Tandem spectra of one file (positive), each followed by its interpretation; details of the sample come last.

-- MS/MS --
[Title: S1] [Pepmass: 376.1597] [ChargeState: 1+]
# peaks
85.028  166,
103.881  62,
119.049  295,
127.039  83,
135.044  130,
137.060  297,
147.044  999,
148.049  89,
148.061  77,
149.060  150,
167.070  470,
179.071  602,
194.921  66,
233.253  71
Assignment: Ion C16H26NO9+, likely [M+NH4]+ of C16H22O9; structure open. It comes off at 131 s.
Structure candidates for C16H22O9 [M+NH4]+, most likely first: 0.04 COc1cc(C2OC3OC(CO)C(O)C(O)C3OC2CO)ccc1O | 0.04 COc1cc(C2OC2CO)ccc1OC1OC(CO)C(O)C(O)C1O (in silico) | 0.03 COc1cc(C2OC3C(OC2CO)OC(CO)C(O)C3O)ccc1O | 0.89 something else
Peak assignments: 85.028 C4H5O2+ | 119.049 C8H7O+ | 127.039 C6H7O3+ | 135.044 C8H7O2+ | 137.060 C8H9O2+ | 147.044 C9H7O2+ | 149.060 C9H9O2+ | 167.070 C9H11O3+ | 179.071 C10H11O3+ (loss of C6H15NO6)

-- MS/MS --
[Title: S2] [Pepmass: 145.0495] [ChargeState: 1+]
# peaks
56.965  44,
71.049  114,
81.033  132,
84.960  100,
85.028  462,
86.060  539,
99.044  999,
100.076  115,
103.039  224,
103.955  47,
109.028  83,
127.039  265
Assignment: Composition C6H9O4+; not identified further. It comes off at 108 s.
Peak assignments: 71.049 C4H7O+ (loss of C2H2O3) | 81.033 C5H5O+ (loss of CH2O2 + H2O) | 85.028 C4H5O2+ (loss of C2H4O2) | 99.044 C5H7O2+ (loss of CH2O2) | 103.039 C4H7O3+ (loss of C2H2O) | 109.028 C6H5O2+ (loss of 2 H2O) | 127.039 C6H7O3+ (loss of H2O)

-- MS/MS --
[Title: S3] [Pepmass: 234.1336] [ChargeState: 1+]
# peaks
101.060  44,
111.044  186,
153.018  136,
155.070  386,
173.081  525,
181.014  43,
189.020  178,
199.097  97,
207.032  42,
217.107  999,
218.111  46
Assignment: Composition C10H20NO5+; not identified further. It comes off at 143 s.
Peak assignments: 101.060 C5H9O2+ (loss of C5H11NO3) | 111.044 C6H7O2+ (loss of C4H13NO3) | 155.070 C8H11O3+ (loss of C2H9NO2) | 173.081 C8H13O4+ (loss of C2H7NO) | 199.097 C10H15O4+ (loss of H2O + NH3) | 217.107 C10H17O5+ (loss of NH3)

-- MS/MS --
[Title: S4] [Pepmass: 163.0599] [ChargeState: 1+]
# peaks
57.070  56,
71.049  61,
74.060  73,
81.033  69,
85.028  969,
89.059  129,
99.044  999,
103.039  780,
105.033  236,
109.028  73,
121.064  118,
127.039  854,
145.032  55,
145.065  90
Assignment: Composition C6H11O5+; not identified further. It comes off at 102 s.
Peak assignments: 57.070 C4H9+ (loss of C2H2O5) | 71.049 C4H7O+ (loss of C2H4O4) | 81.033 C5H5O+ (loss of CH6O4) | 85.028 C4H5O2+ (loss of C2H6O3) | 89.059 C4H9O2+ (loss of C2H2O3) | 99.044 C5H7O2+ (loss of CH2O2 + H2O) | 103.039 C4H7O3+ (loss of C2H4O2) | 109.028 C6H5O2+ (loss of 3 H2O) | 127.039 C6H7O3+ (loss of 2 H2O)

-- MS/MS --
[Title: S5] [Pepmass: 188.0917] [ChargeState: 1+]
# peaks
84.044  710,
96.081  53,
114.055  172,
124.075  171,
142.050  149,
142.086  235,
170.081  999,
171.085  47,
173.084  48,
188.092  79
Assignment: Ion C8H14NO4+, likely [M+H]+ of C8H13NO4; structure open. Class: Carboxylic acids and derivatives. It comes off at 114 s.
Peak assignments: 84.044 C4H6NO+ (loss of C4H8O3) | 96.081 C6H10N+ (loss of C2H4O4) | 114.055 C5H8NO2+ (loss of C3H6O2) | 124.075 C7H10NO+ (loss of CH2O2 + H2O) | 142.050 C6H8NO3+ (loss of C2H6O) | 142.086 C7H12NO2+ (loss of CH2O2) | 170.081 C8H12NO3+ (loss of H2O) | 188.092 C8H14NO4+ precursor

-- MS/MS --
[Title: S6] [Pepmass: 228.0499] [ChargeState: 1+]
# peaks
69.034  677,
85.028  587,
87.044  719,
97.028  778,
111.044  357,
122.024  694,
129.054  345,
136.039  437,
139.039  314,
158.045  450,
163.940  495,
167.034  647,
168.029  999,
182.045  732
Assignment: Composition C9H10NO6+; not identified further. It comes off at 86 s.
Peak assignments: 69.034 C4H5O+ (loss of C5H5NO5) | 85.028 C4H5O2+ (loss of C5H5NO4) | 87.044 C4H7O2+ (loss of C5H3NO4) | 97.028 C5H5O2+ (loss of C4H5NO4) | 111.044 C6H7O2+ (loss of C3H3NO4) | 122.024 C6H4NO2+ (loss of C3H6O4) | 129.054 C6H9O3+ (loss of C3HNO3) | 136.039 C7H6NO2+ (loss of C2H4O4) | 139.039 C7H7O3+ (loss of C2H3NO3) | 158.045 C6H8NO4+ (loss of C3H2O2) | 167.034 C8H7O4+ (loss of CH3NO2) | 168.029 C7H6NO4+ (loss of C2H4O2) | 182.045 C8H8NO4+ (loss of CH2O2)

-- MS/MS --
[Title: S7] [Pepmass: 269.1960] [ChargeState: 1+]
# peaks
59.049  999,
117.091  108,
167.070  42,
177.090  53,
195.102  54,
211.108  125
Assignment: Composition C12H29O6+; not identified further. Class: Organooxygen compounds. It comes off at 116 s.
Peak assignments: 59.049 C3H7O+ | 117.091 C6H13O2+ (loss of C6H16O4)

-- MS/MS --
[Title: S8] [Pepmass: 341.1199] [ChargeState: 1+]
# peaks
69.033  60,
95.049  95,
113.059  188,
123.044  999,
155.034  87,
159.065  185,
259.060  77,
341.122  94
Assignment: Ion C14H22NaO8+, likely [M+Na]+ of C14H22O8; structure open. Another ion of the same compound would help confirm this. It comes off at 108 s.
Peak assignments: 69.033 C4H5O+ | 95.049 C6H7O+ | 113.059 C6H9O2+ | 123.044 C7H7O2+ | 155.034 C7H7O4+ (loss of C7H15NaO4) | 159.065 C7H11O4+ (loss of C7H11NaO4) | 341.122 C14H22NaO8+ precursor

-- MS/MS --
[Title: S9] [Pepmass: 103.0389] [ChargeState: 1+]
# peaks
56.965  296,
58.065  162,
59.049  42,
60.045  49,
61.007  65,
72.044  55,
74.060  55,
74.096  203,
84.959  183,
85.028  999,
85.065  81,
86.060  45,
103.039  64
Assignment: Ion C4H7O3+, likely [M+H]+ of C4H6O3; structure open. It comes off at 111 s.
Structure candidates for C4H6O3 [M+H]+, most likely first: 0.29 Acetoacetic acid, CC(=O)CC(=O)O | 0.08 T-HCA, O=C(O)C=CCO | 0.63 something else
Peak assignments: 59.049 C3H7O+ (loss of CO2) | 85.028 C4H5O2+ (loss of H2O) | 103.039 C4H7O3+ precursor

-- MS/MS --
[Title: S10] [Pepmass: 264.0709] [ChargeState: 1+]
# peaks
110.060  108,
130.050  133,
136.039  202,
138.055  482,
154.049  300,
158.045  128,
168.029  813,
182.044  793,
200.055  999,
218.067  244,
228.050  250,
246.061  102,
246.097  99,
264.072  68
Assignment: Ion C9H14NO8+, likely [M+H]+ of C9H13NO8; structure open. Class: Carboxylic acids and derivatives. It comes off at 104 s.
Peak assignments: 110.060 C6H8NO+ (loss of C3H6O7) | 130.050 C5H8NO3+ (loss of C4H6O5) | 136.039 C7H6NO2+ (loss of C2H8O6) | 138.055 C7H8NO2+ (loss of C2H6O6) | 154.049 C7H8NO3+ (loss of C2H6O5) | 158.045 C6H8NO4+ (loss of C3H6O4) | 168.029 C7H6NO4+ (loss of C2H8O4) | 182.044 C8H8NO4+ (loss of CH6O4) | 200.055 C8H10NO5+ (loss of CH2O2 + H2O) | 218.067 C8H12NO6+ (loss of CH2O2) | 228.050 C9H10NO6+ (loss of 2 H2O) | 246.061 C9H12NO7+ (loss of H2O) | 264.072 C9H14NO8+ precursor

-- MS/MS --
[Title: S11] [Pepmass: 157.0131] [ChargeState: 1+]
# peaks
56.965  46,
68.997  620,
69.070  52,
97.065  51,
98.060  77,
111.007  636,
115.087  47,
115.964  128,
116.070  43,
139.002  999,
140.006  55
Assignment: Composition C6H5O5+; not identified further. Possibly formed in the source. It comes off at 101 s.
Peak assignments: 68.997 C3HO2+ (loss of C3H4O3) | 111.007 C5H3O3+ (loss of CH2O2)

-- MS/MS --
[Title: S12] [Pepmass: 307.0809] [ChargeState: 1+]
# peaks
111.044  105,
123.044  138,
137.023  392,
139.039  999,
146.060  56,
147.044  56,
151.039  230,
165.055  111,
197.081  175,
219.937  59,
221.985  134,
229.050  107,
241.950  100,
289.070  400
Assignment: Composition C15H15O7+; not identified further. It comes off at 144 s.
Peak assignments: 111.044 C6H7O2+ (loss of C9H8O5) | 123.044 C7H7O2+ (loss of C8H8O5) | 137.023 C7H5O3+ (loss of C8H10O4) | 139.039 C7H7O3+ (loss of C8H8O4) | 147.044 C9H7O2+ (loss of C6H8O5) | 151.039 C8H7O3+ (loss of C7H8O4) | 165.055 C9H9O3+ (loss of C6H6O4) | 229.050 C13H9O4+ (loss of C2H6O3) | 289.070 C15H13O6+ (loss of H2O)

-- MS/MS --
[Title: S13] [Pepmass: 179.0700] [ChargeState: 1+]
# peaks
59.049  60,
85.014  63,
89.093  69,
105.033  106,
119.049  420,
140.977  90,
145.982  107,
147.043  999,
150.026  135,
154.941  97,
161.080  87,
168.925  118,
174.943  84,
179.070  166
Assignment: Ion C10H11O3+, likely [M+H]+ of C10H10O3; structure open. It comes off at 100 s.
Structure candidates for C10H10O3 [M+H]+, most likely first: 0.43 Methyl 4-hydroxycinnamate, COC(=O)C=Cc1ccc(O)cc1 | 0.07 3-methoxy-7-methyl-3H-2-benzofuran-1-one, COC1OC(=O)c2c(C)cccc21 | 0.05 methyl 3-(oxepin-4-yl)prop-2-enoate, COC(=O)C=CC1=CC=COC=C1 | 0.45 something else
Peak assignments: 59.049 C3H7O+ (loss of C7H4O2) | 105.033 C7H5O+ (loss of C3H6O2) | 119.049 C8H7O+ (loss of C2H4O2) | 147.043 C9H7O2+ (loss of CH4O) | 179.070 C10H11O3+ precursor

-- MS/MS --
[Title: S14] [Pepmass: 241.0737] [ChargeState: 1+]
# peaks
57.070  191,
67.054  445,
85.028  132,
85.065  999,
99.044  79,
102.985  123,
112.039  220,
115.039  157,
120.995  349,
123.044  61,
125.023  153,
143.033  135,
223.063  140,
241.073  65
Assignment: Level 4: C8H16O6S | [M+H]+. It comes off at 99 s.
Peak assignments: 57.070 C4H9+ (loss of C4H8O6S) | 67.054 C5H7+ (loss of C3H10O6S) | 85.028 C4H5O2+ (loss of C4H12O4S) | 85.065 C5H9O+ (loss of C3H8O5S) | 99.044 C5H7O2+ (loss of C3H10O4S) | 102.985 C3H3O2S+ (loss of C5H14O4) | 115.039 C5H7O3+ (loss of C3H10O3S) | 120.995 C3H5O3S+ (loss of C5H12O3) | 123.044 C7H7O2+ (loss of CH10O4S) | 125.023 C6H5O3+ (loss of C2H12O3S) | 143.033 C6H7O4+ (loss of C2H10O2S) | 223.063 C8H15O5S+ (loss of H2O) | 241.073 C8H17O6S+ precursor

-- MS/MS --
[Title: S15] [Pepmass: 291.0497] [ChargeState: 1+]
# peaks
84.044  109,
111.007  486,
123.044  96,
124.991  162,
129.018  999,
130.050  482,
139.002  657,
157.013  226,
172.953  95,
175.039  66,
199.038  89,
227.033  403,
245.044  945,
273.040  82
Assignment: Ion C14H11O7+, likely [M+H]+ of C14H10O7; structure open. It comes off at 106 s.
Peak assignments: 111.007 C5H3O3+ (loss of C9H8O4) | 123.044 C7H7O2+ (loss of C7H4O5) | 129.018 C5H5O4+ (loss of C9H6O3) | 157.013 C6H5O5+ (loss of C8H6O2) | 175.039 C10H7O3+ (loss of C4H4O4) | 199.038 C12H7O3+ (loss of C2H4O4) | 227.033 C13H7O4+ (loss of CH2O2 + H2O) | 245.044 C13H9O5+ (loss of CH2O2) | 273.040 C14H9O6+ (loss of H2O)

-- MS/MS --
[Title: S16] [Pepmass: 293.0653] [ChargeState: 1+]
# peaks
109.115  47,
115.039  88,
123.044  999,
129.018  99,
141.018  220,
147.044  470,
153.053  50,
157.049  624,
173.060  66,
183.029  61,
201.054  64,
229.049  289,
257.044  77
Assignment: Composition C14H13O7+; not identified further. It comes off at 127 s.
Peak assignments: 115.039 C5H7O3+ (loss of C9H6O4) | 123.044 C7H7O2+ (loss of C7H6O5) | 129.018 C5H5O4+ (loss of C9H8O3) | 141.018 C6H5O4+ (loss of C8H8O3) | 147.044 C9H7O2+ (loss of C5H6O5) | 157.049 C7H9O4+ (loss of C7H4O3) | 173.060 C11H9O2+ (loss of C3H4O5) | 183.029 C8H7O5+ (loss of C6H6O2) | 201.054 C12H9O3+ (loss of C2H4O4) | 229.049 C13H9O4+ (loss of CH2O2 + H2O) | 257.044 C14H9O5+ (loss of 2 H2O)

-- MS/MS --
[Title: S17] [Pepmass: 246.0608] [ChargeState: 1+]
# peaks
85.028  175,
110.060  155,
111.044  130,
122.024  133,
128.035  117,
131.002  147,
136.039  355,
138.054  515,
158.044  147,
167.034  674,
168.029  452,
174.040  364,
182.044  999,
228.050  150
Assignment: Ion C9H12NO7+, likely [M+H]+ of C9H11NO7; structure open. It comes off at 88 s.
Peak assignments: 85.028 C4H5O2+ (loss of C5H7NO5) | 110.060 C6H8NO+ (loss of C3H4O6) | 111.044 C6H7O2+ (loss of C3H5NO5) | 122.024 C6H4NO2+ (loss of C3H8O5) | 128.035 C5H6NO3+ (loss of C4H6O4) | 136.039 C7H6NO2+ (loss of C2H6O5) | 138.054 C7H8NO2+ (loss of C2H4O5) | 158.044 C6H8NO4+ (loss of C3H4O3) | 167.034 C8H7O4+ (loss of CH5NO3) | 168.029 C7H6NO4+ (loss of C2H6O3) | 174.040 C6H8NO5+ (loss of C3H4O2) | 182.044 C8H8NO4+ (loss of CH2O2 + H2O) | 228.050 C9H10NO6+ (loss of H2O)

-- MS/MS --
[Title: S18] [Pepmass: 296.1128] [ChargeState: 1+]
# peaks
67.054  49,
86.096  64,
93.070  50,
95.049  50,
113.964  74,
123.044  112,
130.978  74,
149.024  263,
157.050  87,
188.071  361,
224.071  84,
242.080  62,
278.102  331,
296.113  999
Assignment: Best ion formula, uncertain: C14H18NO6+. It comes off at 110 s.
Peak assignments: 67.054 C5H7+ | 86.096 C5H12N+ | 93.070 C7H9+ | 95.049 C6H7O+ | 123.044 C7H7O2+ (loss of C7H11NO4) | 149.024 C8H5O3+ (loss of C6H13NO3) | 157.050 C7H9O4+ (loss of C7H9NO2) | 188.071 C11H10NO2+ (loss of C3H8O4) | 224.071 C14H10NO2+ (loss of H8O4) | 242.080 C14H12NO3+ (loss of 3 H2O) | 278.102 C14H16NO5+ (loss of H2O) | 296.113 C14H18NO6+ precursor

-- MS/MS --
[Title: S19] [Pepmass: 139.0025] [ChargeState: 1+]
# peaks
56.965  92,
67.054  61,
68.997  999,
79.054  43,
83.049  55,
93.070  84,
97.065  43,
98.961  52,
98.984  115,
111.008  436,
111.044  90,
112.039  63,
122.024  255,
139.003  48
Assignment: Composition C6H3O4+; not identified further. Possibly formed in the source. It comes off at 110 s.
Peak assignments: 68.997 C3HO2+ (loss of C3H2O2) | 111.008 C5H3O3+ (loss of CO) | 139.003 C6H3O4+ precursor

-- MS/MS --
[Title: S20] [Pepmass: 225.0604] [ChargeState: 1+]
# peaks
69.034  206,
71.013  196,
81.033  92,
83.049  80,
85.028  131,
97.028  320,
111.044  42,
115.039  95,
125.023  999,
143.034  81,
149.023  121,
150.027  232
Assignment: Ion C7H13O8+, likely [M+H]+ of C7H12O8; structure open. It comes off at 87 s.
Peak assignments: 69.034 C4H5O+ (loss of C3H8O7) | 71.013 C3H3O2+ (loss of C4H10O6) | 81.033 C5H5O+ (loss of C2H8O7) | 83.049 C5H7O+ (loss of C2H6O7) | 85.028 C4H5O2+ (loss of C3H8O6) | 97.028 C5H5O2+ (loss of C2H8O6) | 111.044 C6H7O2+ (loss of CH6O6) | 115.039 C5H7O3+ (loss of C2H6O5) | 125.023 C6H5O3+ (loss of CH8O5) | 143.034 C6H7O4+ (loss of CH6O4)

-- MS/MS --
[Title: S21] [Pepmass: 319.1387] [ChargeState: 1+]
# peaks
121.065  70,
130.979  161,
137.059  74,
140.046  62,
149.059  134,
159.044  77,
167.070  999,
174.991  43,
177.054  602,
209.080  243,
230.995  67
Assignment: Ion C14H23O8+, likely [M+H]+ of C14H22O8; structure open. It comes off at 108 s.
Peak assignments: 121.065 C8H9O+ (loss of C6H14O7) | 137.059 C8H9O2+ (loss of C6H14O6) | 149.059 C9H9O2+ (loss of C5H14O6) | 159.044 C10H7O2+ (loss of C4H16O6) | 167.070 C9H11O3+ (loss of C5H12O5) | 209.080 C11H13O4+ (loss of C3H10O4)

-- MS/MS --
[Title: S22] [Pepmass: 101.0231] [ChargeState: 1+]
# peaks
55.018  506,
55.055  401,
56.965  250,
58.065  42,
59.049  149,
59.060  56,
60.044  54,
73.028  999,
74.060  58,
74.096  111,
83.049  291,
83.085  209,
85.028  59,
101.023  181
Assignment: Ion C4H5O3+, likely [M+H]+ of C4H4O3; structure open. It comes off at 100 s.
Peak assignments: 55.018 C3H3O+ (loss of CH2O2) | 73.028 C3H5O2+ (loss of CO) | 101.023 C4H5O3+ precursor

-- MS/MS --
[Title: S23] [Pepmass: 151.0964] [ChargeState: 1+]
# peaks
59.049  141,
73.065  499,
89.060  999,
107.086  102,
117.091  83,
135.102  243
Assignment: Ion C6H15O4+, likely [M+H]+ of C6H14O4; structure open. It comes off at 106 s.
Structure candidates for C6H14O4 [M+H]+, most likely first: 0.37 Triethylene glycol, OCCOCCOCCO | 0.13 1-ethoxy-2-(2-hydroperoxyethoxy)ethane, CCOCCOCCOO | 0.50 something else
Peak assignments: 59.049 C3H7O+ (loss of C3H8O3) | 73.065 C4H9O+ (loss of C2H6O3) | 89.060 C4H9O2+ (loss of C2H6O2)

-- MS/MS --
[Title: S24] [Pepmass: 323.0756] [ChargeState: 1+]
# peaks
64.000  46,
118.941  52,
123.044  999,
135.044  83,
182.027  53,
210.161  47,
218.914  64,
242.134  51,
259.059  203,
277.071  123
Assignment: Ion C15H15O8+, likely [M+H]+ of C15H14O8; structure open. It comes off at 134 s.
Peak assignments: 123.044 C7H7O2+ | 135.044 C8H7O2+ (loss of C7H8O6) | 259.059 C14H11O5+ (loss of CH2O2 + H2O) | 277.071 C14H13O6+ (loss of CH2O2)

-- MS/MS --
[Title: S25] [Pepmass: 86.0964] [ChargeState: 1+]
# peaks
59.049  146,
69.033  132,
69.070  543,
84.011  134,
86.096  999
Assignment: Composition C5H12N+; not identified further. It comes off at 92 s.
Peak assignments: 69.070 C5H9+ (loss of NH3) | 86.096 C5H12N+ precursor

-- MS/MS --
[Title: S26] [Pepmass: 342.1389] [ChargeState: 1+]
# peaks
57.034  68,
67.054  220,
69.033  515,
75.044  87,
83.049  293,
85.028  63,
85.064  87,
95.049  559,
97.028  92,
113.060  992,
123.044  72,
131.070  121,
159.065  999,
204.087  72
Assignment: Ion C12H24NO10+, likely [M+NH4]+ of C12H20O10; structure open. It comes off at 96 s.
Peak assignments: 57.034 C3H5O+ | 67.054 C5H7+ | 69.033 C4H5O+ | 75.044 C3H7O2+ | 83.049 C5H7O+ | 85.028 C4H5O2+ | 85.064 C5H9O+ | 95.049 C6H7O+ | 97.028 C5H5O2+ | 113.060 C6H9O2+ | 123.044 C7H7O2+ | 131.070 C6H11O3+ | 159.065 C7H11O4+ (loss of C5H13NO6) | 204.087 C8H14NO5+ (loss of C4H10O5)

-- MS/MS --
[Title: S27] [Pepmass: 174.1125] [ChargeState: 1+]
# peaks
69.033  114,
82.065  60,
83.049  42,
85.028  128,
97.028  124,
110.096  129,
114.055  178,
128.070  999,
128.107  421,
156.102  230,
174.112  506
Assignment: Ion C8H16NO3+, likely [M+H]+ of C8H15NO3; structure open. Class: Carboxylic acids and derivatives. It comes off at 89 s.
Structure candidates for C8H15NO3 [M+H]+, most likely first: 0.35 1-(3-hydroxypropyl)pyrrolidine-2-carboxylic acid, O=C(O)C1CCCN1CCCO | 0.04 1-(1-hydroxypropan-2-yl)pyrrolidine-2-carboxylic acid, CC(CO)N1CCCC1C(=O)O | 0.61 something else
Peak assignments: 69.033 C4H5O+ (loss of C4H11NO2) | 82.065 C5H8N+ (loss of C3H8O3) | 83.049 C5H7O+ (loss of C3H9NO2) | 85.028 C4H5O2+ (loss of C4H11NO) | 97.028 C5H5O2+ (loss of C3H11NO) | 110.096 C7H12N+ (loss of CH2O2 + H2O) | 114.055 C5H8NO2+ (loss of C3H8O) | 128.070 C6H10NO2+ (loss of C2H6O) | 128.107 C7H14NO+ (loss of CH2O2) | 156.102 C8H14NO2+ (loss of H2O) | 174.112 C8H16NO3+ precursor

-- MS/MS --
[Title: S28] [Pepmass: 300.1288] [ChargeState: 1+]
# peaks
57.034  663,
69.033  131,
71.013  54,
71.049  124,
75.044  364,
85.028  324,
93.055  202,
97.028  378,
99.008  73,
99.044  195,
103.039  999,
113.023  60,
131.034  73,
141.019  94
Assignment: Ion C10H22NO9+, likely [M+NH4]+ of C10H18O9; structure open. It comes off at 92 s.
Peak assignments: 57.034 C3H5O+ | 69.033 C4H5O+ | 71.013 C3H3O2+ | 71.049 C4H7O+ | 75.044 C3H7O2+ | 85.028 C4H5O2+ | 93.055 C3H9O3+ | 97.028 C5H5O2+ | 99.008 C4H3O3+ | 99.044 C5H7O2+ | 103.039 C4H7O3+ (loss of C6H15NO6) | 113.023 C5H5O3+ (loss of C5H17NO6) | 131.034 C5H7O4+ (loss of C5H15NO5) | 141.019 C6H5O4+ (loss of C4H17NO5)

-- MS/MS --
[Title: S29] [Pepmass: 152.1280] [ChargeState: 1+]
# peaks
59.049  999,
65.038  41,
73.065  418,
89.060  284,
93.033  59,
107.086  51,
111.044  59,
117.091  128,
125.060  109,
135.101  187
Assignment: Ion C6H18NO3+, likely [M+NH4]+ of C6H14O3; structure open. Class: Organooxygen compounds. It comes off at 112 s.
Peak assignments: 59.049 C3H7O+ (loss of C3H11NO2) | 65.038 C5H5+ (loss of CH13NO3) | 73.065 C4H9O+ (loss of C2H9NO2) | 89.060 C4H9O2+ (loss of C2H9NO) | 117.091 C6H13O2+ (loss of H2O + NH3) | 135.101 C6H15O3+ (loss of NH3)

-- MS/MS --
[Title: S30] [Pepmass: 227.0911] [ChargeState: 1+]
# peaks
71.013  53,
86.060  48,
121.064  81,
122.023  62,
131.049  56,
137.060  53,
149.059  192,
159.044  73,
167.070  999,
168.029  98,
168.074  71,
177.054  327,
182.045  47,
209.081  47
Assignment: Ion C11H15O5+, likely [M+H]+ of C11H14O5; structure open. It comes off at 100 s.
Peak assignments: 71.013 C3H3O2+ (loss of C8H12O3) | 121.064 C8H9O+ (loss of C3H6O4) | 131.049 C9H7O+ (loss of C2H8O4) | 137.060 C8H9O2+ (loss of C3H6O3) | 149.059 C9H9O2+ (loss of C2H6O3) | 159.044 C10H7O2+ (loss of CH8O3) | 167.070 C9H11O3+ (loss of C2H4O2) | 177.054 C10H9O3+ (loss of CH6O2) | 209.081 C11H13O4+ (loss of H2O)

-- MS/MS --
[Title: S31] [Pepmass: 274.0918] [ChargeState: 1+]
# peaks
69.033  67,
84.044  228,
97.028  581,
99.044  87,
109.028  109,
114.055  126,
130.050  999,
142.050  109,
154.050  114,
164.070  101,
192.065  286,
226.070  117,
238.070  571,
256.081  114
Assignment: Composition C11H16NO7+; not identified further. Class: Carboxylic acids and derivatives. It comes off at 95 s.
Structure candidates for C11H17NO8 [M+H-H2O]+, most likely first: 0.12 N-Fructosyl pyroglutamate, O=C(O)C1CCC(=O)N1CC1(O)OC(CO)C(O)C1O | 0.07 O=C(O)C1CCC(=O)N1CC1(O)OCC(O)C(O)C1O | 0.04 O=C(CN1C(=O)CCC1C(=O)O)C(O)C(O)C(O)CO | 0.77 something else
Peak assignments: 69.033 C4H5O+ | 84.044 C4H6NO+ (loss of C7H10O6) | 97.028 C5H5O2+ (loss of C6H11NO5) | 99.044 C5H7O2+ (loss of C6H9NO5) | 109.028 C6H5O2+ (loss of C5H11NO5) | 114.055 C5H8NO2+ (loss of C6H8O5) | 130.050 C5H8NO3+ (loss of C6H8O4) | 142.050 C6H8NO3+ (loss of C5H8O4) | 154.050 C7H8NO3+ (loss of C4H8O4) | 164.070 C9H10NO2+ (loss of C2H6O5) | 192.065 C10H10NO3+ (loss of CH6O4) | 226.070 C10H12NO5+ (loss of CH4O2) | 238.070 C11H12NO5+ (loss of 2 H2O) | 256.081 C11H14NO6+ (loss of H2O)

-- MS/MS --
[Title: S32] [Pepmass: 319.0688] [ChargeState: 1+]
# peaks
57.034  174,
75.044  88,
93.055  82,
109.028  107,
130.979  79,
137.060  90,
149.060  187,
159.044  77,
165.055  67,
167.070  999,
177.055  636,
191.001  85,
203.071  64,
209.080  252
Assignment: Composition C9H19O10S+; not identified further. Another ion of the same compound would help confirm this. It comes off at 113 s.
Peak assignments: 57.034 C3H5O+ | 75.044 C3H7O2+ | 93.055 C3H9O3+ | 109.028 C6H5O2+ | 130.979 C4H3O3S+ (loss of C5H16O7) | 137.060 C8H9O2+ (loss of CH10O8S) | 149.060 C9H9O2+ (loss of H10O8S) | 165.055 C9H9O3+ (loss of H10O7S) | 167.070 C9H11O3+ (loss of H8O7S) | 191.001 C6H7O5S+ (loss of C3H12O5)

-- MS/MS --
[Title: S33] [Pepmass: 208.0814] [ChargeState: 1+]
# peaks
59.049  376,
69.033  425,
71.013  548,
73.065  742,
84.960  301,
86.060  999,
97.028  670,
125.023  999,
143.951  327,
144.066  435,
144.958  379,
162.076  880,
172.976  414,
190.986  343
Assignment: Composition C7H14NO6+; not identified further. It comes off at 94 s.
Peak assignments: 59.049 C3H7O+ (loss of C4H7NO5) | 69.033 C4H5O+ (loss of C3H9NO5) | 71.013 C3H3O2+ (loss of C4H11NO4) | 73.065 C4H9O+ (loss of C3H5NO5) | 86.060 C4H8NO+ (loss of C3H6O5) | 97.028 C5H5O2+ (loss of C2H9NO4) | 125.023 C6H5O3+ (loss of CH9NO3) | 144.066 C6H10NO3+ (loss of CH2O2 + H2O) | 162.076 C6H12NO4+ (loss of CH2O2)

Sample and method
Listed for the study as a whole: Bacteria, Fungi
MS platform: Q Exactive Plus
Run details: extract: 50% methanol soak; method: reverse phase LC-MS/MS, Q Exactive Plus; material: wood shavings extract
Dataset: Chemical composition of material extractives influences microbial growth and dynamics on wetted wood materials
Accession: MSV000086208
